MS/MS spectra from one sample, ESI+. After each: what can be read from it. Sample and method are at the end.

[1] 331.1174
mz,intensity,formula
96.9946,3,
107.0492,3,
207.0814,3,
221.0964,13,C16H13O+
225.0912,21,C15H13O2+
239.1066,4,
249.0915,21,C17H13O2+
250.0954,4,
253.0863,22,C16H13O3+
267.1018,48,C17H15O3+
268.1056,5,
271.0981,7,
277.0867,8,C18H13O3+
295.0968,100,C18H15O4+
296.0997,12,
313.1097,3,
Ion C18H19O6+, likely [M+H]+ of C18H18O6; structure open. (p = 0.91). tR 205 s.
Ranked candidates for C18H18O6 [M+H]+: O=C(O)CCc1ccc(O)c(-c2cc(CCC(=O)O)ccc2O)c1, p=26%; O=C(O)CCc1ccc(Oc2cc(CCC(=O)O)ccc2O)cc1, p=8%; other, p=66%

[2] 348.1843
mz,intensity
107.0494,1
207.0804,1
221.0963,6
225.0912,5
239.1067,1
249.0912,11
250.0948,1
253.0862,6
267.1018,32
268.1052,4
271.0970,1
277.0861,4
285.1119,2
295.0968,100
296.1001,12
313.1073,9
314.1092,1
Not annotated. tR 202 s.

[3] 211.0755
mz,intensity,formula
55.0183,5,C3H3O+
56.9652,1,
69.0333,1,
81.0336,2,C5H5O+
83.0495,1,
83.0859,1,
91.0543,1,
95.0493,1,
127.0748,2,
141.0701,2,C11H9+
147.1169,3,
151.0755,2,
153.0698,8,C12H9+
154.0771,4,
155.0855,16,C12H11+
165.0701,14,C13H9+
165.1273,2,
168.0567,4,C12H8O+•
183.0805,38,C13H11O+
184.0837,3,
187.0516,2,
193.0642,3,C14H9O+
194.0816,4,
211.0756,100,precursor
The ion is C14H11O2+. (p = 1.00). tR 201 s.

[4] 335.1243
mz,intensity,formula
69.0703,93,C5H9+
70.0735,3,
81.0702,3,
97.0649,20,C6H9O+
122.0600,3,
124.0759,3,
137.0597,4,C8H9O2+
138.0550,6,C7H8NO2+
140.0707,8,C7H10NO2+
149.0180,3,
150.0551,100,C8H8NO2+
151.0587,3,
161.0830,3,
166.0501,17,C8H8NO3+
168.0657,3,
174.1281,7,C12H16N+
176.0345,5,C9H6NO3+
190.1226,7,C12H16NO+
194.0448,3,
200.1082,6,C13H14NO+
202.1231,12,C13H16NO+
216.1022,4,C13H14NO2+
218.1179,37,C13H16NO2+
219.1219,3,
228.1019,17,C14H14NO2+
234.1130,4,
245.1289,3,
246.1129,33,C14H16NO3+
271.1084,6,C15H15N2O3+
272.0931,5,C15H14NO4+
273.1239,5,C15H17N2O3+
287.1026,10,C15H15N2O4+
289.1186,14,C15H17N2O4+
299.1029,8,C16H15N2O4+
317.1135,33,C16H17N2O5+
335.1224,21,precursor
The ion is C16H19N2O6+. (p = 0.95). tR 209 s.

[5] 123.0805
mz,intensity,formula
55.9351,1,
56.9654,21,
64.9277,2,
67.0546,6,C5H7+
69.9467,1,
70.0128,12,
72.9375,10,
77.0084,1,
79.0182,87,C5H3O+
79.0544,3,
81.0701,15,C6H9+
82.0139,3,
88.0233,48,
90.9478,5,
93.0363,1,
94.0727,1,
95.0494,12,C6H7O+
95.0856,8,C7H11+
97.0078,7,
97.0287,3,
100.0245,16,
101.0253,1,
103.8598,1,
105.0700,2,
113.9641,2,
116.9663,2,
118.0350,6,
123.0806,100,precursor
Ion C8H11O+, likely [M+H]+ of C8H10O; structure open. (p = 0.98). tR 206 s.
Ranked candidates for C8H10O [M+H]+: 4-Methylbenzyl alcohol, Cc1ccc(CO)cc1, p=4%; Benzyl methyl ether, COCc1ccccc1, p=4%; 1-Phenylethanol, CC(O)c1ccccc1, p=4%; 2-Methylbenzyl alcohol, Cc1ccccc1CO, p=4%; 2-Phenylethanol, OCCc1ccccc1, p=4%; other, p=80%

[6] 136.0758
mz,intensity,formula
53.0391,4,C4H5+
67.0546,8,C5H7+
79.0545,7,C6H7+
81.0701,8,C6H9+
91.0544,16,C7H7+
93.0699,21,C7H9+
95.0493,8,C6H7O+
95.0855,13,
107.0856,12,
108.0807,5,C7H10N+
109.0647,6,C7H9O+
109.1012,6,
111.0487,3,
126.0551,9,
129.8589,3,
136.0757,100,precursor
The ion is C8H10NO+. (p = 1.00). tR 200 s.

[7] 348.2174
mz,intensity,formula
55.0548,8,C4H7+
59.0496,1,
83.0493,4,C5H7O+
92.0495,1,
101.0599,11,C5H9O2+
118.0651,2,C8H8N+
202.1595,2,C14H20N+
230.1543,33,C15H20NO+
231.1577,2,
248.1648,10,C15H22NO2+
249.1675,1,
267.1030,2,
295.0971,6,
296.1009,1,
313.1075,1,
348.2174,100,precursor
Tentative composition C20H30NO4+. (p = 0.89). tR 209 s.

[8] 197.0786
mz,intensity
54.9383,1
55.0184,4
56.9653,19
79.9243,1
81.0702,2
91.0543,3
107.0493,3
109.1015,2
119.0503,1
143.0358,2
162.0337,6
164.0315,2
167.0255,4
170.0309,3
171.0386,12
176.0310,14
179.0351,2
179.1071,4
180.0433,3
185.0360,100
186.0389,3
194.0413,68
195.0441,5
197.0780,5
No annotation. tR 202 s.

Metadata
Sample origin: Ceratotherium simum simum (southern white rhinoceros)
MS platform: Q Exactive
Sex: female
Health: healthy
Material: feces
Method: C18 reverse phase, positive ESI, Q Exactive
Extract: methanol-water (1:1)
Dataset: SD Zoo - Rhino fecal samples 2019
MassIVE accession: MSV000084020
